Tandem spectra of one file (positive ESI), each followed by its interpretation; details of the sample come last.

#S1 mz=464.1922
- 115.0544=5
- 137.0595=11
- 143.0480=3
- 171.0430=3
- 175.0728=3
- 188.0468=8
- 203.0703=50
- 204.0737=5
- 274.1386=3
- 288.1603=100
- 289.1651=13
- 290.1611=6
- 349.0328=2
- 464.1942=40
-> Likely formula C23H29NO9 ([M+H]+, ion C23H30NO9+). Estimated probability 0.94. It comes off at 216 s.
Chance of each structure for C23H29NO9 [M+H]+: COc1cc(C=CC=CC(=O)N2CCCCC2)ccc1OC1OC(C(=O)O)C(O)C(O)C1O (in silico): 21%; COc1ccc(C=CC=CC(=O)N2CCCCC2)cc1OC1OC(C(=O)O)C(O)C(O)C1O (in silico): 3%; something else: 76%
Peak formulas, by exact mass: m/z 115.0544 C9H7+; m/z 137.0595 C8H9O2+; m/z 203.0703 C12H11O3+; m/z 288.1603 C17H22NO3+; m/z 290.1611 C13H24NO6+; m/z 464.1942 precursor

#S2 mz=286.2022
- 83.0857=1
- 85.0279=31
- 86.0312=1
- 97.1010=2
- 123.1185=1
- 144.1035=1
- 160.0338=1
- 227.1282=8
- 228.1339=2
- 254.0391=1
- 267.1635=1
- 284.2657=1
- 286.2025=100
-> Level 3: CAR 8:1 | C15H27NO4 | [M+H]+. It comes off at 182 s.
Peak formulas, by exact mass: m/z 85.0279 C4H5O2+; m/z 97.1010 C7H13+; m/z 227.1282 C12H19O4+ (C3H9N lost); m/z 286.2025 precursor

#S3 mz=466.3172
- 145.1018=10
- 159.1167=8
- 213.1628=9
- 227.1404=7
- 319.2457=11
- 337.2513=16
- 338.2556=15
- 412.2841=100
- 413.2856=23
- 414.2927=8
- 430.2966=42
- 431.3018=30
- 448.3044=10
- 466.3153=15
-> Tentative: glycocholic acid (C26H43NO6, [M+H]+), CC(CCC(=O)NCC(=O)O)C1CCC2C3C(O)CC4CC(O)CCC4(C)C3CC(O)C12C, or a close isomer. It comes off at 285 s.
Peak formulas, by exact mass: m/z 159.1167 C12H15+; m/z 338.2556 C16H36NO6+; m/z 412.2841 C26H38NO3+ (3 H2O lost); m/z 430.2966 C26H40NO4+ (2 H2O lost); m/z 431.3018 C26H41NO4+•; m/z 448.3044 C26H42NO5+ (H2O lost); m/z 466.3153 precursor

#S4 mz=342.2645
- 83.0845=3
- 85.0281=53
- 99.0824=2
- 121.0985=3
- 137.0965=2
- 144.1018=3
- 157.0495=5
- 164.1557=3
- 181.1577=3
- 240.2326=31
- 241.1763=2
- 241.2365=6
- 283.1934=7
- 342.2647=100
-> [M+H]+ of CAR 12:1, C19H35NO4 (rule-based lipid annotation). It comes off at 320 s.
Peak formulas, by exact mass: m/z 85.0281 C4H5O2+; m/z 144.1018 C7H14NO2+; m/z 157.0495 C7H9O4+; m/z 240.2326 C15H30NO+; m/z 342.2647 precursor

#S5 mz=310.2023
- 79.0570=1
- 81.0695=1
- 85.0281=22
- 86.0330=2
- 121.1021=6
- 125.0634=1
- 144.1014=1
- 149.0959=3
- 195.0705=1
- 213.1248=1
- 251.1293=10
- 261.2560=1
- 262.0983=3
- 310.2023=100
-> [M+H]+ of CAR 10:3, C17H27NO4 (rule-based lipid annotation). It comes off at 222 s.
Peak formulas, by exact mass: m/z 81.0695 C6H9+; m/z 85.0281 C4H5O2+; m/z 121.1021 C9H13+; m/z 144.1014 C7H14NO2+; m/z 149.0959 C10H13O+; m/z 251.1293 C14H19O4+ (C3H9N lost); m/z 310.2023 precursor

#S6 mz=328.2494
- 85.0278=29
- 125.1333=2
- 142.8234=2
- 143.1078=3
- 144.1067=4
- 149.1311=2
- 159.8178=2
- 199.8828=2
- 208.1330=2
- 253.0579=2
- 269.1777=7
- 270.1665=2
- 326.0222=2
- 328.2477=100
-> Ion formula C18H34NO4+; adduct and structure open. Estimated probability 0.98. It comes off at 289 s.
Peak formulas, by exact mass: m/z 85.0278 C4H5O2+; m/z 125.1333 C9H17+; m/z 143.1078 C8H15O2+; m/z 328.2477 precursor

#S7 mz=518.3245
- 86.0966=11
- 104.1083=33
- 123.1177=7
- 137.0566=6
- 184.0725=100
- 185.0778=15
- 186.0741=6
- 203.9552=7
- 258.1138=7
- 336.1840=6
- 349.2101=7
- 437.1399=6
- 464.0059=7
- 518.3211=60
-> LPC 18:3, C26H48NO7P, [M+H]+; lysophosphatidylcholine by its class-specific fragments. It comes off at 330 s.
Peak formulas, by exact mass: m/z 86.0966 C5H12N+; m/z 123.1177 C9H15+; m/z 184.0725 C9H12O4+•; m/z 258.1138 C15H16NO3+; m/z 518.3211 precursor

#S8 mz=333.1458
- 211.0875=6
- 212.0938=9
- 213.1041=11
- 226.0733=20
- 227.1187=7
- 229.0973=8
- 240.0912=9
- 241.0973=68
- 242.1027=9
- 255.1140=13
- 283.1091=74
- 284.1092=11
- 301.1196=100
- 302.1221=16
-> Likely formula C17H20N2O5 ([M+H]+, ion C17H21N2O5+). Estimated probability 0.94. It comes off at 200 s.
Peak formulas, by exact mass: m/z 211.0875 C13H11N2O+; m/z 226.0733 C13H10N2O2+•; m/z 227.1187 C14H15N2O+; m/z 229.0973 C13H13N2O2+; m/z 241.0973 C14H13N2O2+ (C3H8O3 lost); m/z 255.1140 C15H15N2O2+ (C2H6O3 lost); m/z 283.1091 C16H15N2O3+ (CH6O2 lost); m/z 301.1196 C16H17N2O4+ (CH4O lost)

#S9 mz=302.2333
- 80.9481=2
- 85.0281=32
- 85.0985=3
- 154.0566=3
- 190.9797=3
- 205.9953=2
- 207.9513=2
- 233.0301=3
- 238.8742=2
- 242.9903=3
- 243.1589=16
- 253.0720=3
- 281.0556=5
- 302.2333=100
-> Ion formula C16H32NO4+; adduct and structure open. Likely class: Fatty Acyls. Estimated probability 0.98. It comes off at 238 s.
Peak formulas, by exact mass: m/z 85.0281 C4H5O2+; m/z 243.1589 C13H23O4+ (C3H9N lost); m/z 302.2333 precursor

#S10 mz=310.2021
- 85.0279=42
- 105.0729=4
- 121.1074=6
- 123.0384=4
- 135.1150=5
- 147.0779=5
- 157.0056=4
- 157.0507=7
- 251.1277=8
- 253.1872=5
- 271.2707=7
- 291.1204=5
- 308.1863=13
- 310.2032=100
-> Level 3: CAR 10:3 | C17H27NO4 | [M+H]+. Double-bond position and branching are not determined. It comes off at 205 s.
Peak formulas, by exact mass: m/z 85.0279 C4H5O2+; m/z 157.0507 C7H9O4+; m/z 251.1277 C14H19O4+ (C3H9N lost); m/z 310.2032 precursor

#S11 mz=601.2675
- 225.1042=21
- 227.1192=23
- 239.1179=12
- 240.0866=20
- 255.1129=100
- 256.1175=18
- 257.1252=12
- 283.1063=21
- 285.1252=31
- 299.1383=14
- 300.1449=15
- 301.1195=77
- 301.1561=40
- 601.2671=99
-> Likely formula C33H36N4O7 ([M+H]+, ion C33H37N4O7+). Estimated probability 0.94. It comes off at 195 s.
Peak formulas, by exact mass: m/z 227.1192 C14H15N2O+; m/z 239.1179 C15H15N2O+; m/z 240.0866 C11H14NO5+; m/z 255.1129 C15H15N2O2+; m/z 257.1252 C10H17N4O4+; m/z 283.1063 C13H17NO6+•; m/z 285.1252 C16H17N2O3+; m/z 299.1383 C17H19N2O3+; m/z 300.1449 C14H22NO6+; m/z 301.1195 C16H17N2O4+; m/z 301.1561 C17H21N2O3+; m/z 601.2671 precursor

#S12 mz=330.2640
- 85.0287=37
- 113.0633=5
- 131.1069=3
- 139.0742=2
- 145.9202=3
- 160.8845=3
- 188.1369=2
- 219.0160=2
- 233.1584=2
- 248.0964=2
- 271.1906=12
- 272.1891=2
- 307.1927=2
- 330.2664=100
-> Ion formula C18H36NO4+; adduct and structure open. Likely class: Fatty Acyls. Estimated probability 0.96. It comes off at 309 s.
Peak formulas, by exact mass: m/z 85.0287 C4H5O2+; m/z 131.1069 C7H15O2+; m/z 271.1906 C15H27O4+ (C3H9N lost); m/z 330.2664 precursor

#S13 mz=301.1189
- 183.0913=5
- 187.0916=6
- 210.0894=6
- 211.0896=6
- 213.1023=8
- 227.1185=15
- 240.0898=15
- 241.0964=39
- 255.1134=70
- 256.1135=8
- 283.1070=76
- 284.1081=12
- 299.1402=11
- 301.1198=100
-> Ion formula C16H17N2O4+; adduct and structure open. Estimated probability 0.98. It comes off at 204 s.
Peak formulas, by exact mass: m/z 183.0913 C12H11N2+; m/z 213.1023 C13H13N2O+ (C3H4O3 lost); m/z 227.1185 C14H15N2O+ (C2H2O3 lost); m/z 240.0898 C14H12N2O2+•; m/z 241.0964 C14H13N2O2+ (C2H4O2 lost); m/z 255.1134 C15H15N2O2+ (CH2O2 lost); m/z 283.1070 C16H15N2O3+ (H2O lost); m/z 301.1198 precursor

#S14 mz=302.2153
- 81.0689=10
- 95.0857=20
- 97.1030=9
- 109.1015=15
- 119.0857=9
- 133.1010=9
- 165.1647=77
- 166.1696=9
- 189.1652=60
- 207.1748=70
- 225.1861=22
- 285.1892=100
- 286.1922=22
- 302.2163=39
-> Ion formula C16H32NO2S+; adduct and structure open. Estimated probability 0.97. It comes off at 336 s.
Peak formulas, by exact mass: m/z 95.0857 C7H11+; m/z 109.1015 C8H13+; m/z 119.0857 C9H11+; m/z 133.1010 C10H13+; m/z 165.1647 C12H21+; m/z 189.1652 C14H21+; m/z 207.1748 C14H23O+ (C2H9NOS lost); m/z 225.1861 C14H25O2+ (C2H7NS lost); m/z 285.1892 C16H29O2S+ (NH3 lost); m/z 302.2163 precursor

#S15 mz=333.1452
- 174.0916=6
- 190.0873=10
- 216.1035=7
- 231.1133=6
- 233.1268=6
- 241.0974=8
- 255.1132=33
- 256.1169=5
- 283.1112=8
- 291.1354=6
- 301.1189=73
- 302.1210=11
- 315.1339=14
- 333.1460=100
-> Likely formula C17H20N2O5 ([M+H]+, ion C17H21N2O5+). Estimated probability 0.96. It comes off at 203 s.
Peak formulas, by exact mass: m/z 174.0916 C11H12NO+; m/z 190.0873 C11H12NO2+; m/z 216.1035 C13H14NO2+; m/z 231.1133 C13H15N2O2+; m/z 241.0974 C14H13N2O2+ (C3H8O3 lost); m/z 255.1132 C15H15N2O2+ (C2H6O3 lost); m/z 291.1354 C15H19N2O4+ (C2H2O lost); m/z 301.1189 C16H17N2O4+ (CH4O lost); m/z 315.1339 C17H19N2O4+ (H2O lost); m/z 333.1460 precursor

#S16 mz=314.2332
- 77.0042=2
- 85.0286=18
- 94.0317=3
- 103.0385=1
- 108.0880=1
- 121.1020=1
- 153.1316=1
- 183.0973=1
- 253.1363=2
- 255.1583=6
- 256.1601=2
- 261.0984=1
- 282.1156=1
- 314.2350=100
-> Ion formula C17H32NO4+; adduct and structure open. Likely class: Fatty Acyls. Estimated probability 0.99. It comes off at 266 s.
Peak formulas, by exact mass: m/z 85.0286 C4H5O2+; m/z 103.0385 C4H7O3+; m/z 121.1020 C9H13+; m/z 255.1583 C14H23O4+ (C3H9N lost); m/z 314.2350 precursor

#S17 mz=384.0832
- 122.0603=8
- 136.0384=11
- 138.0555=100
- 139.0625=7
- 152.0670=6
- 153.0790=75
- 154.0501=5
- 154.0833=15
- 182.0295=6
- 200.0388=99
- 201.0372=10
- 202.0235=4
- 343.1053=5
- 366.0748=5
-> Neutral formula C16H15F2N3O4S ([M+H]+); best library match Pantoprazole, SMILES COc1ccnc(CS(=O)c2nc3cc(OC(F)F)ccc3[nH]2)c1OC. It comes off at 194 s.
Peak formulas, by exact mass: m/z 152.0670 C3H10N3O4+

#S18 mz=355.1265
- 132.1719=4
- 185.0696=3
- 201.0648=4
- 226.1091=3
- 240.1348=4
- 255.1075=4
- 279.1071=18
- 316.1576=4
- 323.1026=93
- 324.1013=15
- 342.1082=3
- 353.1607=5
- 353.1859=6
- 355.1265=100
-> Likely formula C17H20N2O5 ([M+Na]+, ion C17H20N2NaO5+). This ion alone may not settle the call. Estimated probability 0.90. It comes off at 205 s.
Peak formulas, by exact mass: m/z 201.0648 C9H10N2NaO2+; m/z 323.1026 C16H16N2NaO4+ (CH4O lost); m/z 355.1265 precursor

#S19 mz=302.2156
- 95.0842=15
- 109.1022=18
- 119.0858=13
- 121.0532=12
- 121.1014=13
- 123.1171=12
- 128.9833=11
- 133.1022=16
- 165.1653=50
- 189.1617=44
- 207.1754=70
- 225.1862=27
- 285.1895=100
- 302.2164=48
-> Ion formula C16H32NO2S+; adduct and structure open. Estimated probability 0.97. It comes off at 338 s.
Peak formulas, by exact mass: m/z 109.1022 C8H13+; m/z 119.0858 C9H11+; m/z 121.1014 C9H13+; m/z 123.1171 C9H15+; m/z 133.1022 C10H13+; m/z 207.1754 C14H23O+ (C2H9NOS lost); m/z 225.1862 C14H25O2+ (C2H7NS lost); m/z 285.1895 C16H29O2S+ (NH3 lost); m/z 302.2164 precursor

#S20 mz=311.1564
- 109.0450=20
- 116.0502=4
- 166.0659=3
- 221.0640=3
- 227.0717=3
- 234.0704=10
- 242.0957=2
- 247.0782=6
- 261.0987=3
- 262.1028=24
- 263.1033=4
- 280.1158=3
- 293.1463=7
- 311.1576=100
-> [M+H]+ of C19H19FN2O: N-desmethyl-citalopram, CNCCCC1(c2ccc(F)cc2)OCc2cc(C#N)ccc21. Likely class: Benzene and substituted derivatives. Estimated probability 0.91. It comes off at 219 s.
Chance of each structure for C19H19FN2O [M+H]+: N-desmethyl-citalopram, CNCCCC1(c2ccc(F)cc2)OCc2cc(C#N)ccc21: 91%; something else: 9%
Peak formulas, by exact mass: m/z 109.0450 C7H6F+ fluorobenzyl; m/z 221.0640 C15H8FN+•; m/z 262.1028 C18H13FN+ (CH7NO lost); m/z 293.1463 C19H18FN2+ (H2O lost); m/z 311.1576 precursor

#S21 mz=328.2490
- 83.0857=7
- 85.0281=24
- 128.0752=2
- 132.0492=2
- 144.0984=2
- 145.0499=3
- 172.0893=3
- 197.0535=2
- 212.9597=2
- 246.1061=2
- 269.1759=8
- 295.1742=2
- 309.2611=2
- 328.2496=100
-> Ion formula C18H34NO4+; adduct and structure open. Estimated probability 0.90. It comes off at 291 s.
Peak formulas, by exact mass: m/z 83.0857 C6H11+; m/z 85.0281 C4H5O2+; m/z 145.0499 C6H9O4+; m/z 172.0893 C12H12O+•; m/z 269.1759 C15H25O4+ (C3H9N lost); m/z 328.2496 precursor

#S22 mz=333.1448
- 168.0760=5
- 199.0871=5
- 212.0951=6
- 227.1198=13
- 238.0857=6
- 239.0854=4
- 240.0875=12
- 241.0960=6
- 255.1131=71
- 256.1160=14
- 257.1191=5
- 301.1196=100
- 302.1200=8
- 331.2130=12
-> Likely formula C17H20N2O5 ([M+H]+, ion C17H21N2O5+). Estimated probability 0.93. It comes off at 194 s.
Peak formulas, by exact mass: m/z 199.0871 C12H11N2O+; m/z 238.0857 C15H12NO2+ (C2H9NO3 lost); m/z 240.0875 C11H14NO5+ (C6H7N lost); m/z 255.1131 C15H15N2O2+ (C2H6O3 lost); m/z 301.1196 C16H17N2O4+ (CH4O lost)

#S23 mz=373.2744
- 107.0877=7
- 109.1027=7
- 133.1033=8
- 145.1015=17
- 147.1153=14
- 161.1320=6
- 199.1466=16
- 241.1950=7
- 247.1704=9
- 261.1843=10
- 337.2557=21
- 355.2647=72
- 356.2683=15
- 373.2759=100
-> Ion formula C24H37O3+; adduct and structure open. Estimated probability 1.00. It comes off at 225 s.
Peak formulas, by exact mass: m/z 145.1015 C11H13+; m/z 161.1320 C12H17+; m/z 241.1950 C18H25+; m/z 247.1704 C16H23O2+; m/z 261.1843 C17H25O2+; m/z 355.2647 C24H35O2+ (H2O lost); m/z 373.2759 precursor

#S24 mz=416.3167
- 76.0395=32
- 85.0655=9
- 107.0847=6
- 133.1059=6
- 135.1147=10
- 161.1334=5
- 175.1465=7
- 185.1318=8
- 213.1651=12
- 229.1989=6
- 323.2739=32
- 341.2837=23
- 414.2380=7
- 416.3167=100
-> Ion formula C26H42NO3+; adduct and structure open. Likely class: Steroids and steroid derivatives. Estimated probability 1.00. It comes off at 328 s.
Peak formulas, by exact mass: m/z 76.0395 C2H6NO2+; m/z 85.0655 C5H9O+; m/z 161.1334 C12H17+; m/z 213.1651 C16H21+; m/z 323.2739 C24H35+ (C2H7NO3 lost); m/z 341.2837 C24H37O+ (C2H5NO2 lost); m/z 416.3167 precursor

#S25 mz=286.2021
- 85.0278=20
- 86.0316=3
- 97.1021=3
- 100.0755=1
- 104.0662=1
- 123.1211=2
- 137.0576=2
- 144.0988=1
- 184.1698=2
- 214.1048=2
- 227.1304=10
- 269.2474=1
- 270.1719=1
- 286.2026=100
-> Ion formula C15H28NO4+; adduct and structure open. Estimated probability 0.94. It comes off at 185 s.
Peak formulas, by exact mass: m/z 85.0278 C4H5O2+; m/z 97.1021 C7H13+; m/z 100.0755 C5H10NO+; m/z 184.1698 C11H22NO+; m/z 270.1719 C14H24NO4+ (CH4 lost); m/z 286.2026 precursor

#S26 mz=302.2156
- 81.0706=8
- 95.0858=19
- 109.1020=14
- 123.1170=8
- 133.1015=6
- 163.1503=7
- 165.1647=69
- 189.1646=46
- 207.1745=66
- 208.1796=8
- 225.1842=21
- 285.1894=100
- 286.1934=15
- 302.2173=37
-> Ion formula C16H32NO2S+; adduct and structure open. Estimated probability 0.97. It comes off at 337 s.
Peak formulas, by exact mass: m/z 81.0706 C6H9+; m/z 95.0858 C7H11+; m/z 109.1020 C8H13+; m/z 123.1170 C9H15+; m/z 133.1015 C10H13+; m/z 165.1647 C12H21+; m/z 189.1646 C14H21+; m/z 207.1745 C14H23O+ (C2H9NOS lost); m/z 225.1842 C14H25O2+ (C2H7NS lost); m/z 285.1894 C16H29O2S+ (NH3 lost); m/z 302.2173 precursor

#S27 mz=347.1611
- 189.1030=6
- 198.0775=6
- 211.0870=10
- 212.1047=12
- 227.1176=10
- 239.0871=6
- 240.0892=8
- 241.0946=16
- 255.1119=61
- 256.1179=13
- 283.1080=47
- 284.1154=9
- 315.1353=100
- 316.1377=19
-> Likely formula C18H22N2O5 ([M+H]+, ion C18H23N2O5+). Estimated probability 0.95. It comes off at 253 s.
Peak formulas, by exact mass: m/z 189.1030 C11H13N2O+; m/z 198.0775 C9H12NO4+; m/z 211.0870 C13H11N2O+; m/z 212.1047 C11H16O4+•; m/z 227.1176 C14H15N2O+; m/z 241.0946 C11H15NO5+•; m/z 255.1119 C12H17NO5+•; m/z 283.1080 C16H15N2O3+ (C2H8O2 lost); m/z 315.1353 C17H19N2O4+ (CH4O lost)

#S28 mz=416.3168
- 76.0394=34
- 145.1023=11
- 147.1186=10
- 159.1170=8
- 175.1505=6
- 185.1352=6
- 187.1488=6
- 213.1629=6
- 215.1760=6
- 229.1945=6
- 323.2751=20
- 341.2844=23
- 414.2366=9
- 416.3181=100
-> Ion formula C26H42NO3+; adduct and structure open. Estimated probability 1.00. It comes off at 327 s.
Peak formulas, by exact mass: m/z 76.0394 C2H6NO2+; m/z 145.1023 C11H13+; m/z 159.1170 C12H15+; m/z 187.1488 C14H19+; m/z 229.1945 C17H25+; m/z 323.2751 C24H35+ (C2H7NO3 lost); m/z 341.2844 C24H37O+ (C2H5NO2 lost); m/z 416.3181 precursor

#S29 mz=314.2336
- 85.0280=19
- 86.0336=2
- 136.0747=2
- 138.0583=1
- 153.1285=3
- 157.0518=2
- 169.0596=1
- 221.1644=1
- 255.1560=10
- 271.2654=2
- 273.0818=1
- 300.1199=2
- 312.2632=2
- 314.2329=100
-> Ion formula C17H32NO4+; adduct and structure open. Estimated probability 0.96. It comes off at 259 s.
Peak formulas, by exact mass: m/z 85.0280 C4H5O2+; m/z 153.1285 C10H17O+; m/z 314.2329 precursor

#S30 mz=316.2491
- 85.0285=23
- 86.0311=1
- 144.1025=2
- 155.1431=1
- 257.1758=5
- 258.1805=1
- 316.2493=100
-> acylcarnitine; CAR 10:0; C17H33NO4; [M+H]+. It comes off at 291 s.
Peak formulas, by exact mass: m/z 85.0285 C4H5O2+; m/z 144.1025 C7H14NO2+; m/z 155.1431 C10H19O+; m/z 257.1758 C14H25O4+ (C3H9N lost); m/z 316.2493 precursor

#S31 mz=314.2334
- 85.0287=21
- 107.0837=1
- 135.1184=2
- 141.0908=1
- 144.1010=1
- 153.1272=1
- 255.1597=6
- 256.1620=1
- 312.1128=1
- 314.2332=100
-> [M+H]+ of CAR 10:1, C17H31NO4 (rule-based lipid annotation). It comes off at 265 s.
Peak formulas, by exact mass: m/z 85.0287 C4H5O2+; m/z 153.1272 C10H17O+; m/z 255.1597 C14H23O4+ (C3H9N lost); m/z 314.2332 precursor

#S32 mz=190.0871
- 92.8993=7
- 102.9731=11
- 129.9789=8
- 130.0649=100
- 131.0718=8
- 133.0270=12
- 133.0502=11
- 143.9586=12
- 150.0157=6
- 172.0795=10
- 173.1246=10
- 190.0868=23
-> Likely formula C11H11NO2 ([M+H]+, ion C11H12NO2+). Likely class: Indoles and derivatives. Estimated probability 0.97. It comes off at 208 s.
Chance of each structure for C11H11NO2 [M+H]+: Indole-3-propionic acid, O=C(O)CCc1c[nH]c2ccccc12: 42%; something else: 58%
Peak formulas, by exact mass: m/z 130.0649 C9H8N+ (C2H4O2 lost); m/z 190.0868 precursor

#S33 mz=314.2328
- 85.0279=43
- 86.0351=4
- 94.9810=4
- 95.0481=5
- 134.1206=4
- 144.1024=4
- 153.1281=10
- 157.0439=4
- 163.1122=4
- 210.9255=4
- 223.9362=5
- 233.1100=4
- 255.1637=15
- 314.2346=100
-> Ion formula C17H32NO4+; adduct and structure open. Estimated probability 0.99. It comes off at 258 s.
Peak formulas, by exact mass: m/z 85.0279 C4H5O2+; m/z 144.1024 C7H14NO2+; m/z 153.1281 C10H17O+; m/z 163.1122 C11H15O+; m/z 314.2346 precursor

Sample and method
Sample origin: Homo sapiens
Instrument: maXis 4G
Preparation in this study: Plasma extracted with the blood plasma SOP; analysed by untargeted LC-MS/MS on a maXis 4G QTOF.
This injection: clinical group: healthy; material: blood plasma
Project: Nobel twin study blood plasma
